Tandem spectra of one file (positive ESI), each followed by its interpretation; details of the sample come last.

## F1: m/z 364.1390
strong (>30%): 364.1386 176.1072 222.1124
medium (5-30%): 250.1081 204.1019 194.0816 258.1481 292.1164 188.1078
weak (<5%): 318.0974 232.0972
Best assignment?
Ion formula C18H22NO7+; adduct and structure open. tR 181 s.
Fragment ions: 176.1072: C11H14NO+; 188.1078: C12H14NO+; 194.0816: C10H12NO3+; 204.1019: C12H14NO2+; 222.1124: C12H16NO3+; 232.0972: C13H14NO3+; 250.1081: C13H16NO4+; 318.0974: C16H16NO6+ (loss of C2H6O); 364.1386: C18H22NO7+ (precursor)

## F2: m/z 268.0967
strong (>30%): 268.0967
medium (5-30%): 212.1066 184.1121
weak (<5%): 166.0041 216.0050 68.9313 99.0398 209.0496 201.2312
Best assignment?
Ion formula C16H14NO3+; adduct and structure open. Likely class: Coumarins and derivatives. tR 183 s.
Structure candidates, most likely first: Coumarin 343, O=C(O)c1cc2cc3c4c(c2oc1=O)CCCN4CCC3 as [M+H-H2O]+ (0.30); 1-(4-methoxyphenyl)-4-phenylazetidine-2,3-dione, COc1ccc(N2C(=O)C(=O)C2c2ccccc2)cc1 as [M+H]+ (0.04); none of these (0.66)
Fragment ions: 184.1121: C13H14N+ (loss of C3O3); 212.1066: C14H14NO+ (loss of C2O2); 268.0967: C16H14NO3+ (precursor)

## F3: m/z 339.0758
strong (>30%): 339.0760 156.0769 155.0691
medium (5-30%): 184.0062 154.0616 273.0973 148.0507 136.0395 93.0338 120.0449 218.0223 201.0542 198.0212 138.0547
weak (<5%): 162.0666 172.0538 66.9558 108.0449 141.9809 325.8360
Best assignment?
Ion C13H15N4O5S+, likely [M+H]+ of C13H14N4O5S; structure open. Likely class: Benzene and substituted derivatives. tR 187 s.
Structure candidates for C13H14N4O5S [M+H]+, most likely first: COc1cc(NS(=O)(=O)c2ccc(NC=O)cc2)nc(OC)n1 (0.49); COc1cc(OC)nc(NS(=O)(=O)c2ccc(NC=O)cc2)n1 (in silico) (0.06); none of these (0.45)
Fragment ions: 93.0338: C6H5O+; 108.0449: C6H6NO+; 120.0449: C7H6NO+; 136.0395: C7H6NO2+; 138.0547: C7H8NO2+; 141.9809: CH4NO5S+; 148.0507: C7H6N3O+; 154.0616: C6H8N3O2+; 155.0691: C6H9N3O2+•; 156.0769: C6H10N3O2+; 162.0666: C8H8N3O+; 172.0538: C6H10N3OS+; 184.0062: C7H6NO3S+; 339.0760: C13H15N4O5S+ (precursor)

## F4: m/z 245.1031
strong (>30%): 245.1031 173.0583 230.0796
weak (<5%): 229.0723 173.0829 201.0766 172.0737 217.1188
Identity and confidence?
Ion C12H13N4O2+, likely [M+H]+ of C12H12N4O2; structure open. tR 190 s.
Fragment ions: 173.0583: C9H7N3O+•; 229.0723: C11H9N4O2+ (loss of CH4); 230.0796: C11H10N4O2+•; 245.1031: C12H13N4O2+ (precursor)

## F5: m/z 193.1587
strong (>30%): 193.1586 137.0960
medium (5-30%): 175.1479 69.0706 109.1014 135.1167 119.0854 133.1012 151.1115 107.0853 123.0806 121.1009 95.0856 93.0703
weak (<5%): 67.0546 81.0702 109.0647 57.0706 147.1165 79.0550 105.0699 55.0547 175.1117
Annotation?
Ion formula C13H21O+; adduct and structure open. tR 195 s.
Structure candidates, most likely first: Ionone, CC(=O)C=CC1C(C)=CCCC1(C)C as [M+H]+ (0.16); 2-(3-hydroxy-3-methylbutyl)-4,4-dimethylcyclohex-2-en-1-one, CC(C)(O)CCC1=CC(C)(C)CCC1=O as [M+H-H2O]+ (0.04); 2-butyl-4,4-dimethyl-6-methylidenecyclohex-2-en-1-one, C=C1CC(C)(C)C=C(CCCC)C1=O as [M+H]+ (0.03); none of these (0.77)
Fragment ions: 67.0546: C5H7+; 69.0706: C5H9+; 81.0702: C6H9+; 93.0703: C7H9+; 95.0856: C7H11+ (loss of C6H10O); 107.0853: C8H11+ (loss of C5H10O); 109.0647: C7H9O+ (loss of C6H12); 109.1014: C8H13+ (loss of C5H8O); 119.0854: C9H11+ (loss of C4H10O); 121.1009: C9H13+ (loss of C4H8O); 123.0806: C8H11O+ (loss of C5H10); 133.1012: C10H13+ (loss of C3H8O); 135.1167: C10H15+ (loss of C3H6O); 137.0960: C9H13O+ (loss of C4H8); 151.1115: C10H15O+ (loss of C3H6); 175.1479: C13H19+ (loss of H2O); 193.1586: C13H21O+ (precursor)

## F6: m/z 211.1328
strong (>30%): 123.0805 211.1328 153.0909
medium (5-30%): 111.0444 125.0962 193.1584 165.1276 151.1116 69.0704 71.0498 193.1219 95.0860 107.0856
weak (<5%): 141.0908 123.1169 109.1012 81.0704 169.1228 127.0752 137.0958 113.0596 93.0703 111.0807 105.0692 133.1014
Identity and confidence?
Ion formula C12H19O3+; adduct and structure open. tR 196 s.
Fragment ions: 69.0704: C5H9+; 71.0498: C4H7O+; 95.0860: C7H11+; 107.0856: C8H11+; 111.0444: C6H7O2+; 123.0805: C8H11O+ (loss of C4H8O2); 125.0962: C8H13O+ (loss of C4H6O2); 141.0908: C8H13O2+ (loss of C4H6O); 151.1116: C10H15O+ (loss of C2H4O2); 153.0909: C9H13O2+ (loss of C3H6O); 165.1276: C11H17O+ (loss of CH2O2); 193.1219: C12H17O2+ (loss of H2O); 211.1328: C12H19O3+ (precursor)

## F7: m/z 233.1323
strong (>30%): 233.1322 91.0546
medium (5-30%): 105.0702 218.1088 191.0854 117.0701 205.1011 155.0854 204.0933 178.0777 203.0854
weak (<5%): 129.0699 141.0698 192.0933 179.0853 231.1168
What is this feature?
Ion formula C18H17+; adduct and structure open. tR 200 s.
Structure candidates, most likely first: C=CC=C1c2ccccc2CCc2ccccc21 as [M+H]+ (0.11); OCCC=C1c2ccccc2CCc2ccccc21 as [M+H-H2O]+ (0.03); none of these (0.86)
Fragment ions: 91.0546: C7H7+; 105.0702: C8H9+; 117.0701: C9H9+; 129.0699: C10H9+; 141.0698: C11H9+ (loss of C7H8); 155.0854: C12H11+ (loss of C6H6); 191.0854: C15H11+ (loss of C3H6); 203.0854: C16H11+ (loss of C2H6); 204.0933: C16H12+•; 205.1011: C16H13+ (loss of C2H4); 218.1088: C17H14+•; 233.1322: C18H17+ (precursor)

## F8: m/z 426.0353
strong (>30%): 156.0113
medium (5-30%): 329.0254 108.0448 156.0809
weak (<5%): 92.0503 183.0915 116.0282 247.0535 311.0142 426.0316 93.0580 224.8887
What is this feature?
Ion C15H16N5O4S3+, likely [M+H]+ of C15H15N5O4S3; structure open. Likely class: Benzene and substituted derivatives. tR 202 s.
Structure candidates for C15H15N5O4S3 [M+H]+, most likely first: Cc1nnc(NS(=O)(=O)c2ccc(NS(=O)(=O)c3ccc(N)cc3)cc2)s1 (in silico) (0.22); none of these (0.78)
Fragment ions: 92.0503: C6H6N+; 108.0448: C6H6NO+; 156.0113: C6H6NO2S+; 156.0809: C11H10N+; 329.0254: C10H11N5O4S2+•

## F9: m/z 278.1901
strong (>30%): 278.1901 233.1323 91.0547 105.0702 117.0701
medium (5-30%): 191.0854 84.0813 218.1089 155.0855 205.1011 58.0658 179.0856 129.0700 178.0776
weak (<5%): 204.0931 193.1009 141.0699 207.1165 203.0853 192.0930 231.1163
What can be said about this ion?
Neutral formula C20H23N ([M+H]+); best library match Amitriptyline, SMILES CN(C)CCC=C1c2ccccc2CCc2ccccc21. (Benzenoids / Dibenzocycloheptenes). tR 205 s.
Fragment ions: 58.0658: C3H8N+ dimethyliminium; 84.0813: C5H10N+; 91.0547: C7H7+ benzyl/tropylium; 105.0702: C8H9+; 117.0701: C9H9+; 129.0700: C10H9+; 141.0699: C11H9+; 155.0855: C12H11+; 179.0856: C14H11+ (loss of C6H13N); 191.0854: C15H11+ (loss of C5H13N); 193.1009: C15H13+ (loss of C5H11N); 205.1011: C16H13+ from *C=C1c2ccccc2CCc2ccccc21; 207.1165: C16H15+ from *C=C1c2ccccc2CCc2ccccc21; 218.1089: C17H14+•; 233.1323: C18H17+ (loss of C2H7N); 278.1901: C20H24N+ (precursor)

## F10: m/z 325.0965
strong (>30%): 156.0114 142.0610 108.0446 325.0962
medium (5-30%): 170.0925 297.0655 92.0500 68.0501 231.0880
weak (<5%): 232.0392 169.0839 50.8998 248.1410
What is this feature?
Ion C13H17N4O4S+, likely [M+H]+ of C13H16N4O4S; structure open. Likely class: Benzene and substituted derivatives. tR 217 s.
Structure candidates for C13H16N4O4S [M+H]+, most likely first: CCOc1nc(NS(=O)(=O)c2ccc(N)cc2)cc(OC)n1 (in silico) (0.09); CCOc1cc(NS(=O)(=O)c2ccc(N)cc2)nc(OC)n1 (in silico) (0.05); CCOc1cc(OC)nc(NS(=O)(=O)c2ccc(N)cc2)n1 (in silico) (0.03); none of these (0.83)
Fragment ions: 68.0501: C4H6N+; 92.0500: C6H6N+; 108.0446: C6H6NO+; 142.0610: C5H8N3O2+; 156.0114: C6H6NO2S+; 170.0925: C7H12N3O2+; 231.0880: C11H11N4O2+ (loss of C2H6O2S); 297.0655: C11H13N4O4S+ (loss of C2H4); 325.0962: C13H17N4O4S+ (precursor)

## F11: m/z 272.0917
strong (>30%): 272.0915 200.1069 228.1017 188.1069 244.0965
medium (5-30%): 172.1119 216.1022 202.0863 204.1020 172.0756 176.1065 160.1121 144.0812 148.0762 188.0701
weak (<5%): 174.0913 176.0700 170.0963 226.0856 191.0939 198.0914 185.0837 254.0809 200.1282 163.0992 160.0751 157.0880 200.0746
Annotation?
Ion formula C15H14NO4+; adduct and structure open. tR 219 s.
Fragment ions: 144.0812: C10H10N+; 148.0762: C9H10NO+; 170.0963: C12H12N+; 172.0756: C11H10NO+; 172.1119: C12H14N+ (loss of C3O4); 174.0913: C11H12NO+ (loss of C4H2O3); 188.0701: C11H10NO2+ (loss of C4H4O2); 188.1069: C12H14NO+ (loss of C3O3); 200.1069: C13H14NO+ (loss of C2O3); 202.0863: C12H12NO2+ (loss of C3H2O2); 216.1022: C13H14NO2+ (loss of C2O2); 228.1017: C14H14NO2+ (loss of CO2); 244.0965: C14H14NO3+ (loss of CO); 272.0915: C15H14NO4+ (precursor)

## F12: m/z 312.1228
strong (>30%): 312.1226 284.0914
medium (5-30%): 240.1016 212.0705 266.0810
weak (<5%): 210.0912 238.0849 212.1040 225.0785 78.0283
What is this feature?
Ion C18H18NO4+, likely [M+H]+ of C18H17NO4; structure open. tR 224 s.
Fragment ions: 210.0912: C14H12NO+; 212.0705: C13H10NO2+; 240.1016: C15H14NO2+ (loss of C3H4O2); 266.0810: C16H12NO3+ (loss of C2H6O); 284.0914: C16H14NO4+ (loss of C2H4); 312.1226: C18H18NO4+ (precursor)

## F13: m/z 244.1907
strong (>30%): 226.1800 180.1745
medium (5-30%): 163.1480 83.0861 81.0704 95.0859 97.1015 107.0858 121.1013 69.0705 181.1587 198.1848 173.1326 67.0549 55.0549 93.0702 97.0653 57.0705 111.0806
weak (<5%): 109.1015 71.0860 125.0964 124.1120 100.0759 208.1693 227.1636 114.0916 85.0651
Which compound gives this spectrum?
Ion C13H26NO3+, likely [M+H]+ of C13H25NO3; structure open. Likely class: Fatty Acyls. tR 226 s.
Structure candidates for C13H25NO3 [M+H]+, most likely first: 13-amino-13-oxotridecanoic acid, NC(=O)CCCCCCCCCCCC(=O)O (in silico) (0.21); none of these (0.79)
Fragment ions: 55.0549: C4H7+; 57.0705: C4H9+; 67.0549: C5H7+; 69.0705: C5H9+; 71.0860: C5H11+; 81.0704: C6H9+; 83.0861: C6H11+; 93.0702: C7H9+; 95.0859: C7H11+; 97.0653: C6H9O+; 97.1015: C7H13+; 107.0858: C8H11+; 109.1015: C8H13+; 111.0806: C7H11O+; 121.1013: C9H13+; 124.1120: C8H14N+; 125.0964: C8H13O+; 163.1480: C12H19+ (loss of CH7NO3); 173.1326: C13H17+ (loss of H9NO3); 180.1745: C12H22N+ (loss of CH2O2 + H2O); 181.1587: C12H21O+ (loss of CH5NO2); 198.1848: C12H24NO+ (loss of CH2O2); 226.1800: C13H24NO2+ (loss of H2O)

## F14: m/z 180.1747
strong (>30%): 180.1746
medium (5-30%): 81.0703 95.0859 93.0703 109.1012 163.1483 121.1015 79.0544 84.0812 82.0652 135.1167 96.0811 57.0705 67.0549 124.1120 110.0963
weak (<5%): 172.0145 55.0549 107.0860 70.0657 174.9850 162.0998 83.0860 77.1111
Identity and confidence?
Ion formula C12H22N+; adduct and structure open. Possibly formed in the source. Possibly an in-source product of F13. tR 226 s.
Fragment ions: 55.0549: C4H7+; 57.0705: C4H9+; 67.0549: C5H7+; 70.0657: C4H8N+; 79.0544: C6H7+; 81.0703: C6H9+ (loss of C6H13N); 82.0652: C5H8N+ (loss of C7H14); 83.0860: C6H11+ (loss of C6H11N); 84.0812: C5H10N+ (loss of C7H12); 93.0703: C7H9+ (loss of C5H13N); 95.0859: C7H11+ (loss of C5H11N); 96.0811: C6H10N+ (loss of C6H12); 107.0860: C8H11+ (loss of C4H11N); 109.1012: C8H13+ (loss of C4H9N); 110.0963: C7H12N+ (loss of C5H10); 121.1015: C9H13+ (loss of C3H9N); 124.1120: C8H14N+ (loss of C4H8); 135.1167: C10H15+ (loss of C2H7N); 163.1483: C12H19+ (loss of NH3); 180.1746: C12H22N+ (precursor)

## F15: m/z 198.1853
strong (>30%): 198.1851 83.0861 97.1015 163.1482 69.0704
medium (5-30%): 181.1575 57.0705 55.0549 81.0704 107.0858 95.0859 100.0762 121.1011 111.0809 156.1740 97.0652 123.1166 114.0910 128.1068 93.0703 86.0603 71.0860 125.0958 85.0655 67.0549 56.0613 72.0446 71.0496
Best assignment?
Ion formula C12H24NO+; adduct and structure open. Likely class: Fatty Acyls. tR 226 s.
Fragment ions: 55.0549: C4H7+; 57.0705: C4H9+; 67.0549: C5H7+; 69.0704: C5H9+; 71.0496: C4H7O+; 71.0860: C5H11+; 72.0446: C3H6NO+; 81.0704: C6H9+; 83.0861: C6H11+; 85.0655: C5H9O+; 86.0603: C4H8NO+; 93.0703: C7H9+; 95.0859: C7H11+; 97.0652: C6H9O+; 97.1015: C7H13+; 100.0762: C5H10NO+ (loss of C7H14); 107.0858: C8H11+ (loss of C4H13NO); 111.0809: C7H11O+ (loss of C5H13N); 114.0910: C6H12NO+ (loss of C6H12); 121.1011: C9H13+ (loss of C3H11NO); 123.1166: C9H15+ (loss of C3H9NO); 125.0958: C8H13O+ (loss of C4H11N); 128.1068: C7H14NO+ (loss of C5H10); 163.1482: C12H19+ (loss of H2O + NH3); 198.1851: C12H24NO+ (precursor)

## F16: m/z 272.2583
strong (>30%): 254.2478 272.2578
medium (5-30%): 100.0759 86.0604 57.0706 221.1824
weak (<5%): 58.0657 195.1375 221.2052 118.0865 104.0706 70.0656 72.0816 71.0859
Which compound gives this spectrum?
Ion C16H34NO2+, likely [M+H]+ of C16H33NO2; structure open. tR 238 s.
Structure candidates for C16H33NO2 [M+H]+, most likely first: CCCCCCCCCCCCN1CCOC(O)C1 (in silico) (0.11); none of these (0.89)
Fragment ions: 57.0706: C4H9+; 58.0657: C3H8N+; 86.0604: C4H8NO+; 100.0759: C5H10NO+; 254.2478: C16H32NO+ (loss of H2O); 272.2578: C16H34NO2+ (precursor)

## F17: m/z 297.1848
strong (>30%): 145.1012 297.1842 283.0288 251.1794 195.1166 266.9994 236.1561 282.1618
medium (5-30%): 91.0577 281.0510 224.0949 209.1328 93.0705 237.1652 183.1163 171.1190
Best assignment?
Ion formula C20H25O2+; adduct and structure open. tR 242 s.
Structure candidates for C20H28O4 [M+H-2H2O]+, most likely first: CC(C)(O)c1ccc2c(c1)C(O)CC1C(C)(C(=O)O)CCCC21C (0.30); none of these (0.70)
Fragment ions: 93.0705: C7H9+; 145.1012: C11H13+; 183.1163: C14H15+; 195.1166: C15H15+; 209.1328: C16H17+ (loss of C4H8O2); 236.1561: C18H20+•; 237.1652: C18H21+ (loss of C2H4O2); 251.1794: C19H23+ (loss of CH2O2); 282.1618: C19H22O2+•; 297.1842: C20H25O2+ (precursor)

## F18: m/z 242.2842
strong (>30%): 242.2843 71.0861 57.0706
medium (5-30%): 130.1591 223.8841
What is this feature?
Ion formula C16H36N+; adduct and structure open. Likely class: Organonitrogen compounds. tR 244 s.
Fragment ions: 57.0706: C4H9+; 71.0861: C5H11+; 130.1591: C8H20N+; 242.2843: C16H36N+ (precursor)

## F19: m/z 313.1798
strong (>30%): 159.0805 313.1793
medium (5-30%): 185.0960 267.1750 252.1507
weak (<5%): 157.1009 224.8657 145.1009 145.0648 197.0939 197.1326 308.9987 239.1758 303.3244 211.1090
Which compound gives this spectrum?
Ion formula C20H25O3+; adduct and structure open. Likely class: Prenol lipids. tR 244 s.
Fragment ions: 157.1009: C12H13+; 159.0805: C11H11O+; 185.0960: C13H13O+; 267.1750: C19H23O+ (loss of CH2O2); 313.1793: C20H25O3+ (precursor)

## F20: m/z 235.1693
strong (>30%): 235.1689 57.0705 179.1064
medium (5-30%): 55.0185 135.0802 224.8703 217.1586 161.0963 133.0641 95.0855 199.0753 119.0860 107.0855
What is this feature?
Ion C15H23O2+, likely [M+H]+ of C15H22O2; structure open. tR 245 s.
Structure candidates for C15H22O2 [M+H]+, most likely first: 3,5-Ditert-butyl-4-hydroxybenzaldehyde, CC(C)(C)c1cc(C=O)cc(C(C)(C)C)c1O (0.26); 3,5-Di-tert-butylsalicylaldehyde, CC(C)(C)c1cc(C=O)c(O)c(C(C)(C)C)c1 (0.03); Petasol, C=C(C)C1CC2(C)C(=CC1=O)CCC(O)C2C (0.03); none of these (0.68)
Fragment ions: 55.0185: C3H3O+; 57.0705: C4H9+; 95.0855: C7H11+; 107.0855: C8H11+; 119.0860: C9H11+; 133.0641: C9H9O+; 135.0802: C9H11O+; 161.0963: C11H13O+ (loss of C4H10O); 179.1064: C11H15O2+ (loss of C4H8); 217.1586: C15H21O+ (loss of H2O); 235.1689: C15H23O2+ (precursor)

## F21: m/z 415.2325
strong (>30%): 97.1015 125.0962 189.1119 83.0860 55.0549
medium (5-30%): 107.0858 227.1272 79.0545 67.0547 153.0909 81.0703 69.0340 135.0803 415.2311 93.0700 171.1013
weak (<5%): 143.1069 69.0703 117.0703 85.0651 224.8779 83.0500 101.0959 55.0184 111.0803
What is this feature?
Ion formula C21H35O8+; adduct and structure open. tR 247 s.
Fragment ions: 55.0549: C4H7+; 67.0547: C5H7+; 69.0340: C4H5O+; 79.0545: C6H7+; 81.0703: C6H9+; 83.0860: C6H11+; 93.0700: C7H9+; 97.1015: C7H13+; 107.0858: C8H11+; 125.0962: C8H13O+; 135.0803: C9H11O+; 153.0909: C9H13O2+; 171.1013: C9H15O3+; 189.1119: C9H17O4+; 415.2311: C21H35O8+ (precursor)

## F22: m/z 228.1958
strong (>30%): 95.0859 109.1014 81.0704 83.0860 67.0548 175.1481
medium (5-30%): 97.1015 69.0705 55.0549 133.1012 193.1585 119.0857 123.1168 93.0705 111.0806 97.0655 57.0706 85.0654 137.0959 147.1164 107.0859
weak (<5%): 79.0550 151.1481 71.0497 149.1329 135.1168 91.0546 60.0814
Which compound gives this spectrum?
Ion formula C13H26NO2+; adduct and structure open. Likely class: Fatty Acyls. tR 247 s.
Fragment ions: 55.0549: C4H7+; 57.0706: C4H9+; 67.0548: C5H7+; 69.0705: C5H9+; 71.0497: C4H7O+; 79.0550: C6H7+; 81.0704: C6H9+; 83.0860: C6H11+; 85.0654: C5H9O+; 91.0546: C7H7+; 93.0705: C7H9+; 95.0859: C7H11+; 97.0655: C6H9O+; 97.1015: C7H13+; 107.0859: C8H11+; 109.1014: C8H13+; 111.0806: C7H11O+; 119.0857: C9H11+; 123.1168: C9H15+; 133.1012: C10H13+ (loss of C3H13NO2); 135.1168: C10H15+ (loss of C3H11NO2); 147.1164: C11H15+ (loss of C2H11NO2); 149.1329: C11H17+ (loss of C2H9NO2); 151.1481: C11H19+ (loss of C2H7NO2); 175.1481: C13H19+ (loss of 2 H2O + NH3); 193.1585: C13H21O+ (loss of H2O + NH3)

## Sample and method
Mass spectrometer: Q Exactive HF
Study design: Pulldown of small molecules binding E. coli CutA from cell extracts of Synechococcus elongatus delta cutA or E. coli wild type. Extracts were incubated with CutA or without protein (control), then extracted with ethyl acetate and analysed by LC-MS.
Sample: run type: pooled QC
Study: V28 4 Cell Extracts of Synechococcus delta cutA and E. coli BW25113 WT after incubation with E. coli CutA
